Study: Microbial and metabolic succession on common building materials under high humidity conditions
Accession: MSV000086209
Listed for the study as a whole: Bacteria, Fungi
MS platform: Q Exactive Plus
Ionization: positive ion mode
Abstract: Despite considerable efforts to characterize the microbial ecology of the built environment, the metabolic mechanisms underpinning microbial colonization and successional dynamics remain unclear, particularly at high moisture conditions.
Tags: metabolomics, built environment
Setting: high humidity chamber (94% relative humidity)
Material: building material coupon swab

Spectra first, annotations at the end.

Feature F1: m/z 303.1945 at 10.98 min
- (75.0266 14.48)
- (137.0594 16.91) C8H9O2+
- (161.0592 33.45) C10H9O2+
- (175.0749 21.15) C11H11O2+
- (177.0906 20.81) C11H13O2+
- (187.0748 12.88) C12H11O2+
- (229.1217 82.57) C15H17O2+
- (247.1322 100.00) C15H19O3+
- (248.1357 11.35)
- (286.2187 62.26)
Feature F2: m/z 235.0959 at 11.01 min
- (90.0223 5.72)
- (110.1455 5.62)
- (151.0388 6.71) C8H7O3+
- (173.0810 23.62)
- (179.0336 100.00) C9H7O4+
- (189.0912 10.10) C12H13O2+
- (217.0858 35.06) C13H13O3+
- (217.1069 23.46)
- (218.1101 9.71)
- (235.0950 41.99) precursor
Feature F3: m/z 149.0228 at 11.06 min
- (59.0498 5.75)
- (65.0390 1.83) C5H5+
- (73.0652 12.07)
- (87.0442 0.75)
- (93.0336 2.02) C6H5O+
- (105.0334 1.45) C7H5O+
- (111.0440 0.73)
- (121.0281 14.69) C7H5O2+
- (149.0228 100.00) precursor
Feature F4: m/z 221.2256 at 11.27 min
- (67.0548 44.90) C5H7+
- (69.0705 6.37) C5H9+
- (81.0703 73.34) C6H9+
- (83.0861 8.56) C6H11+
- (95.0858 100.00) C7H11+
- (104.1073 7.48)
- (109.1013 41.70) C8H13+
- (113.9332 5.15)
- (123.1170 18.23) C9H15+
- (137.1326 5.68) C10H17+
Feature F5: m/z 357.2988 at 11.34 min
- (67.0548 44.65) C5H7+
- (69.0704 44.90) C5H9+
- (81.0704 73.19) C6H9+
- (83.0859 55.62) C6H11+
- (95.0858 76.56) C7H11+
- (97.1015 51.71) C7H13+
- (121.1010 100.00) C9H13+
- (135.1164 73.44) C10H15+
- (149.1326 42.90) C11H17+
- (247.2414 52.00) C18H31+
Feature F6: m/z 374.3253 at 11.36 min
- (69.0705 45.02)
- (81.0702 60.45) C6H9+
- (83.0859 49.95) C6H11+
- (95.0857 71.88) C7H11+
- (109.1013 46.61) C8H13+
- (121.1012 73.83) C9H13+
- (135.1164 80.81) C10H15+
- (247.2415 89.79) C18H31+
- (265.2521 100.00) C18H33O+
- (339.2879 85.50) C21H39O3+
Feature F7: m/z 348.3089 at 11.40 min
- (57.0706 25.95)
- (67.0548 18.32)
- (71.0861 25.27) C5H11+
- (81.0703 38.79) C6H9+
- (83.0859 28.91) C6H11+
- (95.0858 57.67) C7H11+
- (109.1012 33.72) C8H13+
- (123.1167 18.88) C9H15+
- (313.2725 100.00) C19H37O3+
- (314.2758 17.49)
Feature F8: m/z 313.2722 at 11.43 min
- (57.0706 60.21) C4H9+
- (71.0861 41.60) C5H11+
- (81.0704 34.62) C6H9+
- (83.0860 24.05) C6H11+
- (85.1016 22.27) C6H13+
- (91.0545 64.84) C7H7+
- (95.0858 58.59) C7H11+
- (109.1013 27.08) C8H13+
- (149.0228 31.91)
- (313.2725 100.00) precursor
Feature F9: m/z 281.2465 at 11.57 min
- (69.0705 100.00) C5H9+
- (81.0704 69.09) C6H9+
- (83.0860 77.73) C6H11+
- (95.0859 74.22) C7H11+
- (97.1015 87.40) C7H13+
- (109.1014 43.24) C8H13+
- (133.1010 48.80) C10H13+
- (149.0230 44.12)
- (150.0266 46.17)
- (245.2259 64.70) C18H29+
Feature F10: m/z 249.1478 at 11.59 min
- (133.0645 16.71) C9H9O+
- (137.0594 21.17) C8H9O2+
- (151.0387 36.33) C8H7O3+
- (161.0593 100.00) C10H9O2+
- (161.0963 11.43) C11H13O+
- (163.0751 28.91) C10H11O2+
- (165.0544 86.33) C9H9O3+
- (175.0750 56.35) C11H11O2+
- (189.0909 18.01) C12H13O2+
- (249.1480 45.09) precursor
Feature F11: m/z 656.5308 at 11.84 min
- (57.0706 16.15) C4H9+
- (69.0706 7.55) C5H9+
- (69.8887 5.74)
- (71.0860 14.10) C5H11+
- (85.1017 10.85) C6H13+
- (89.0602 100.00)
- (90.0227 6.95)
- (133.0859 36.57)
- (411.3619 42.24)
Feature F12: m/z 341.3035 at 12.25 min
- (57.0706 51.71) C4H9+
- (67.0548 24.17) C5H7+
- (71.0860 45.17) C5H11+
- (81.0703 41.38) C6H9+
- (83.0859 19.85) C6H11+
- (85.1016 25.44) C6H13+
- (95.0857 57.76) C7H11+
- (97.1014 20.58) C7H13+
- (109.1012 31.47) C8H13+
- (341.3032 100.00) precursor
Feature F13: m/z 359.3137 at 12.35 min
- (57.0705 50.10) C4H9+
- (67.0548 33.86) C5H7+
- (71.0861 46.66) C5H11+
- (81.0703 60.79) C6H9+
- (85.1015 30.59) C6H13+
- (95.0857 90.53) C7H11+
- (97.1014 32.50) C7H13+
- (109.1012 47.95) C8H13+
- (341.3030 100.00)
- (359.3137 52.64) precursor
Feature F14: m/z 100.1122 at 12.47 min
- (55.0549 37.64) C4H7+
- (59.0610 48.72)
- (72.9164 18.79)
- (72.9212 18.38)
- (83.0858 100.00) C6H11+
- (87.8838 16.59)
- (93.8723 17.56)
- (100.1123 42.54) precursor
Feature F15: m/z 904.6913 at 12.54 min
- (69.0705 3.30)
- (71.0860 13.00) C5H11+
- (73.0652 10.17) C4H9O+
- (85.1016 11.32) C6H13+
- (87.0443 14.84) C4H7O2+
- (89.0600 100.00) C4H9O2+
- (117.0913 10.31) C6H13O2+
- (133.0857 38.04) C6H13O3+
- (177.1113 9.94) C8H17O4+
- (690.3478 3.34)
Feature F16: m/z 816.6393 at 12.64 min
- (57.0705 18.08) C4H9+
- (71.0861 17.15) C5H11+
- (85.1015 5.92) C6H13+
- (87.0444 16.41) C4H7O2+
- (89.0600 100.00) C4H9O2+
- (97.1013 6.17) C7H13+
- (117.0907 5.74) C6H13O2+
- (133.0854 41.80) C6H13O3+
- (315.9108 5.57)
- (425.3233 5.46)
Feature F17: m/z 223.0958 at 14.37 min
- (113.9636 17.55)
- (141.9582 15.88)
- (149.0229 100.00) C8H5O3+
- (150.0262 4.85)
- (159.9686 3.89)
- (177.0541 10.47) C10H9O3+

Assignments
F1 (303.1945): Ion formula C19H27O3+; adduct and structure open.
F2 (235.0959): Ion formula C13H15O4+; adduct and structure open.
Structure candidates for C13H14O4 [M+H]+, most likely first: methyl taboganate, COC(=O)c1ccc(O)c(C(=O)C=C(C)C)c1: 13%; 5-(3-methylbut-2-enyl)-1-benzofuran-3,4,6-triol, CC(C)=CCc1c(O)cc2occ(O)c2c1O: 8%; methyl 2,2-dimethyl-4-oxo-3H-chromene-7-carboxylate, COC(=O)c1ccc2c(c1)OC(C)(C)CC2=O: 6%; other: 73%
F3 (149.0228): Ion formula C8H5O3+; adduct and structure open.
F4 (221.2256): Ion formula C16H29+; adduct and structure open.
F5 (357.2988): Lipid MG 18:1 (C21H40O4, [M+H]+); chains and positions are not fixed.
F6 (374.3253): MG 18:1, C21H40O4, [M+NH4]+ (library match). The chain is known only by its carbons and double bonds. Belongs to monoacylglycerol.
F7 (348.3089): [M+NH4]+ of C19H38O4. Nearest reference: MG 16:0; the fit is partial. Branching and the place of the chain on the backbone are not determined. Class: monoacylglycerol.
F8 (313.2722): Ion formula C19H37O3+; adduct and structure open. Class: Glycerolipids.
F9 (281.2465): Ion formula C18H33O2+; adduct and structure open. Class: Fatty Acyls.
F10 (249.1478): Ion formula C15H21O3+; adduct and structure open.
F11 (656.5308): Ion C34H74NO10+, likely [M+NH4]+ of C34H70O10; structure open. Class: Organooxygen compounds.
Structure candidates for C34H70O10 [M+NH4]+, most likely first: CCCCCCCCCCCCCCCCOCCOCCOCCOCCOCCOCCOCCOCCOCCO: 51%; other: 49%
F12 (341.3035): Ion formula C21H41O3+; adduct and structure open. Class: Glycerolipids.
F13 (359.3137): [M+H]+ of MG 18:0, C21H42O4; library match, given at the level the spectrum supports. (monoacylglycerol)
F14 (100.1122): Ion formula C6H14N+; adduct and structure open. Class: Organonitrogen compounds.
F15 (904.6913): Ion C46H98NO15+, likely [M+NH4]+ of C46H94O15; structure open. Class: Organooxygen compounds.
Structure candidates for C46H94O15 [M+NH4]+, most likely first: CCCCCCCCCCCCCCCCCCOCCOCCOCCOCCOCCOCCOCCOCCOCCOCCOCCOCCOCCOCCO: 49%; other: 51%
F16 (816.6393): Ion C42H90NO13+, likely [M+NH4]+ of C42H86O13; structure open. Class: Organooxygen compounds.
Structure candidates for C42H86O13 [M+NH4]+, most likely first: CCCCCCCCCCCCCCCCCCOCCOCCOCCOCCOCCOCCOCCOCCOCCOCCOCCOCCO: 49%; other: 51%
F17 (223.0958): C12H14O4, seen as [M+H]+; assigned to Diethyl phthalate, CCOC(=O)c1ccccc1C(=O)OCC. Class: Benzene and substituted derivatives.
Structure candidates for C12H14O4 [M+H]+, most likely first: Diethyl phthalate, CCOC(=O)c1ccccc1C(=O)OCC: 95%; other: 5%
